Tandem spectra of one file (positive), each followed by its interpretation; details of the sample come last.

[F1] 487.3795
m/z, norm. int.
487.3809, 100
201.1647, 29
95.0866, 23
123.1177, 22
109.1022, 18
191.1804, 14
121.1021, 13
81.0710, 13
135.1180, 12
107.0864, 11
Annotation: The ion is C31H51O4+. (p = 1.00). tR 401 s.
Peaks:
- 487.3809 C31H51O4+ (precursor)
- 201.1647 C15H21+
- 191.1804 C14H23+
- 135.1180 C10H15+
- 123.1177 C9H15+
- 109.1022 C8H13+
- 107.0864 C8H11+
- 95.0866 C7H11+
- 81.0710 C6H9+

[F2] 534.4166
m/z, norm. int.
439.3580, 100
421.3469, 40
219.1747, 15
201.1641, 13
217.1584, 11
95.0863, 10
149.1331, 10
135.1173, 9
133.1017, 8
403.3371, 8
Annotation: The ion is C32H56NO5+. Class: Prenol lipids. (p = 1.00). tR 403 s.
Peaks:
- 439.3580 C30H47O2+
- 421.3469 C30H45O+
- 403.3371 C30H43+
- 219.1747 C15H23O+
- 201.1641 C15H21+
- 149.1331 C11H17+
- 135.1173 C10H15+
- 95.0863 C7H11+

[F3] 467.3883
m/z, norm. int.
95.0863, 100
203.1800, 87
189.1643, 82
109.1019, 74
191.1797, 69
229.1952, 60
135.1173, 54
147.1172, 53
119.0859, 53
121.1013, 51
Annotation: The ion is C32H51O2+. Class: Prenol lipids. (p = 1.00). tR 403 s.
Peaks:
- 229.1952 C17H25+
- 203.1800 C15H23+
- 191.1797 C14H23+
- 189.1643 C14H21+
- 147.1172 C11H15+
- 135.1173 C10H15+
- 119.0859 C9H11+
- 109.1019 C8H13+
- 95.0863 C7H11+

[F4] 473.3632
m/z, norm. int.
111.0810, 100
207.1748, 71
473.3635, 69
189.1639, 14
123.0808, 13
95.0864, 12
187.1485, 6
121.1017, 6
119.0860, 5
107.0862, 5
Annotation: The ion is C30H49O4+. (p = 1.00). tR 408 s.
Peaks:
- 473.3635 C30H49O4+ (precursor)
- 207.1748 C14H23O+
- 189.1639 C14H21+
- 187.1485 C14H19+
- 123.0808 C8H11O+
- 119.0860 C9H11+
- 111.0810 C7H11O+
- 107.0862 C8H11+
- 95.0864 C7H11+

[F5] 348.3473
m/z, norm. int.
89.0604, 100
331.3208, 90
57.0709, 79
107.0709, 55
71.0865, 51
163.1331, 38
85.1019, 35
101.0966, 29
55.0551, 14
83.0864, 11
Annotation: Likely formula C20H42O3 ([M+NH4]+, ion C20H46NO3+). Class: Organooxygen compounds. (p = 0.98). tR 416 s.
Ranked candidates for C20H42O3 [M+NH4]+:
- 1-[2-(2-butoxyethoxy)ethoxy]dodecane, CCCCCCCCCCCCOCCOCCOCCCC (0.44)
- not listed (0.56)
Peaks:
- 163.1331 C8H19O3+
- 107.0709 C4H11O3+
- 101.0966 C6H13O+
- 85.1019 C6H13+
- 83.0864 C6H11+
- 71.0865 C5H11+
- 57.0709 C4H9+
- 55.0551 C4H7+

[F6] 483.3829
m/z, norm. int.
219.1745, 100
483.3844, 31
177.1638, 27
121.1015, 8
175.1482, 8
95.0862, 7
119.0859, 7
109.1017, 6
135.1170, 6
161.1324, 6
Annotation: Likely formula C32H50O3 ([M+H]+, ion C32H51O3+). Class: Prenol lipids. (p = 0.82). tR 417 s.
Peaks:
- 483.3844 C32H51O3+ (precursor)
- 219.1745 C15H23O+
- 177.1638 C13H21+
- 175.1482 C13H19+
- 161.1324 C12H17+
- 135.1170 C10H15+
- 119.0859 C9H11+
- 109.1017 C8H13+
- 95.0862 C7H11+

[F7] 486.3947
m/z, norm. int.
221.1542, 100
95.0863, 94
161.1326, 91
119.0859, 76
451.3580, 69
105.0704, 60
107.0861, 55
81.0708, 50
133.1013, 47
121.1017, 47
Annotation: The ion is C31H52NO3+. (p = 0.97). tR 419 s.
Peaks:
- 451.3580 C31H47O2+
- 221.1542 C14H21O2+
- 161.1326 C12H17+
- 119.0859 C9H11+
- 107.0861 C8H11+
- 105.0704 C8H9+
- 95.0863 C7H11+
- 81.0708 C6H9+

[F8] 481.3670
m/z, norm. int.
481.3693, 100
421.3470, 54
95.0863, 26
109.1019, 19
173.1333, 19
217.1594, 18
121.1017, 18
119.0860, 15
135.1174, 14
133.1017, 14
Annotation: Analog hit: methyl betulonate | C=C(C)C1CCC2(C(=O)OC)CCC3(C)C(CCC4C5(C)CCC(=O)C(C)(C)C5CCC43C)C12 | [M+H-H2O]+ | delta +30.0106 | +CH2O. That gives C32H49O3+. Treat the relationship as a lead only. tR 426 s.
Peaks:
- 481.3693 C32H49O3+ (precursor)
- 421.3470 C30H45O+
- 217.1594 C15H21O+
- 173.1333 C13H17+
- 135.1174 C10H15+
- 119.0860 C9H11+
- 109.1019 C8H13+
- 95.0863 C7H11+

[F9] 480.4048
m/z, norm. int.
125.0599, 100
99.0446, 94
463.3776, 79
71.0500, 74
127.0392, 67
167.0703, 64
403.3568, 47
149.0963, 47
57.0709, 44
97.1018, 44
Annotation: Likely formula C29H50O4 ([M+NH4]+, ion C29H54NO4+). (p = 0.92). tR 440 s.
Ranked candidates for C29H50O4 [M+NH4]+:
- Alpha-Tocospiro A, CC(=O)C1(O)C(C)=C(C)C(=O)C12CCC(C)(CCCC(C)CCCC(C)CCCC(C)C)O2 (0.28)
- CC(=O)C12OC(C)(CCCC(C)CCCC(C)CCCC(C)C)CCC1(O)C(=O)C(C)=C2C (0.05)
- not listed (0.67)
Peaks:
- 167.0703 C9H11O3+
- 149.0963 C10H13O+
- 127.0392 C6H7O3+
- 125.0599 C7H9O2+
- 99.0446 C5H7O2+
- 97.1018 C7H13+
- 71.0500 C4H7O+
- 57.0709 C4H9+

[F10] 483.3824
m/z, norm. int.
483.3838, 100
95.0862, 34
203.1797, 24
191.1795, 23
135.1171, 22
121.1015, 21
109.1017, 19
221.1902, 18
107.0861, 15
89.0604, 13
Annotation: Likely formula C32H50O3 ([M+H]+, ion C32H51O3+). Class: Prenol lipids. (p = 0.97). tR 445 s.
Ranked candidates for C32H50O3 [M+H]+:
- CC(=O)OC1CCC2(C)C(CCC3(C)C2C(=O)C=C2C4C(C)C(C)CCC4(C)CCC23C)C1(C)C (0.04)
- CC(=O)OC1CCC2(C)C(CCC3(C)C2C(=O)C=C2C4CC(C)(C)CCC4(C)CCC23C)C1(C)C (0.04)
- CC(=O)OC1CCC2(C)C3=CC(=O)C4C5CC(C)(C)CCC5(C)CCC4(C)C3(C)CCC2C1(C)C (0.04)
- not listed (0.88)
Peaks:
- 483.3838 C32H51O3+ (precursor)
- 221.1902 C15H25O+
- 203.1797 C15H23+
- 191.1795 C14H23+
- 135.1171 C10H15+
- 109.1017 C8H13+
- 107.0861 C8H11+
- 95.0862 C7H11+

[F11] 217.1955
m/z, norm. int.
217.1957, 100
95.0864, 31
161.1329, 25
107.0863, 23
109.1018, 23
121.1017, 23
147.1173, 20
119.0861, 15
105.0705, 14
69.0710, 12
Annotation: The ion is C16H25+. (p = 1.00). tR 447 s.
Peaks:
- 217.1957 C16H25+ (precursor)
- 161.1329 C12H17+
- 147.1173 C11H15+
- 119.0861 C9H11+
- 109.1018 C8H13+
- 107.0863 C8H11+
- 105.0705 C8H9+
- 95.0864 C7H11+
- 69.0710 C5H9+

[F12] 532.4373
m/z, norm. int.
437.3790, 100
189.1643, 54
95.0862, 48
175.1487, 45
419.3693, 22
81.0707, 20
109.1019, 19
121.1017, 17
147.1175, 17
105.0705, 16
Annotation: Tentative composition C33H58NO4+. (p = 0.80). tR 452 s.
Peaks:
- 437.3790 C31H49O+
- 419.3693 C31H47+
- 189.1643 C14H21+
- 175.1487 C13H19+
- 147.1175 C11H15+
- 109.1019 C8H13+
- 105.0705 C8H9+
- 95.0862 C7H11+
- 81.0707 C6H9+

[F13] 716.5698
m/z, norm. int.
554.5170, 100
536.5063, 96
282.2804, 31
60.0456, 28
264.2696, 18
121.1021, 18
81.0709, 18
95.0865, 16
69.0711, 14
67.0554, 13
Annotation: The ion is C40H78NO9+. Class: Sphingolipids. (p = 0.99). tR 454 s.
Peaks:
- 554.5170 C34H68NO4+
- 536.5063 C34H66NO3+
- 282.2804 C18H36NO+
- 264.2696 C18H34N+
- 95.0865 C7H11+
- 81.0709 C6H9+
- 69.0711 C5H9+
- 67.0554 C5H7+
- 60.0456 C2H6NO+

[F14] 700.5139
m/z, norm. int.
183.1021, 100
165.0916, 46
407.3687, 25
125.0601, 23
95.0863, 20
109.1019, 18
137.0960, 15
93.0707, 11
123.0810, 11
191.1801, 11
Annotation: Likely formula C42H66O7 ([M+NH4]+, ion C42H70NO7+). Class: Prenol lipids. (p = 0.95). tR 463 s.
Peaks:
- 407.3687 C30H47+
- 191.1801 C14H23+
- 183.1021 C10H15O3+
- 165.0916 C10H13O2+
- 137.0960 C9H13O+
- 125.0601 C7H9O2+
- 123.0810 C8H11O+
- 109.1019 C8H13+
- 95.0863 C7H11+
- 93.0707 C7H9+

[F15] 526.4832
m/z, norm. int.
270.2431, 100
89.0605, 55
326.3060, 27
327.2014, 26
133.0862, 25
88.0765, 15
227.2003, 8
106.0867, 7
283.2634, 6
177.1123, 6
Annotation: The ion is C32H64NO4+. Class: Fatty Acyls. (p = 0.97). tR 474 s.
Peaks:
- 326.3060 C20H40NO2+
- 270.2431 C16H32NO2+
- 106.0867 C4H12NO2+
- 88.0765 C4H10NO+

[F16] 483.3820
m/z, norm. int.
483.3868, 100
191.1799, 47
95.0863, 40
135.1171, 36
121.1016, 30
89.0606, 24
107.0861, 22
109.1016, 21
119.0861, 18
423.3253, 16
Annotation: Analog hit: Katonic acid | CC1(C(=O)O)CCC2(C)CCC3(C)C(=CCC4C5(C)CCC(O)C(C)(C)C5CCC43C)C2C1 | [M+H-H2O]+ | delta +44.0262 | +C2H4O. Ion formula C32H51O3+. Treat the relationship as a lead only. tR 492 s.
Peaks:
- 483.3868 C32H51O3+ (precursor)
- 191.1799 C14H23+
- 135.1171 C10H15+
- 119.0861 C9H11+
- 109.1016 C8H13+
- 107.0861 C8H11+
- 95.0863 C7H11+

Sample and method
Species: Ficus racemosa
Acquired on: Q Exactive
Extract: ethyl acetate (100%)
Material: leaves
Method: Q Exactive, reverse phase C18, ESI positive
Title: sdiv ecometabolomics toydataset
Repository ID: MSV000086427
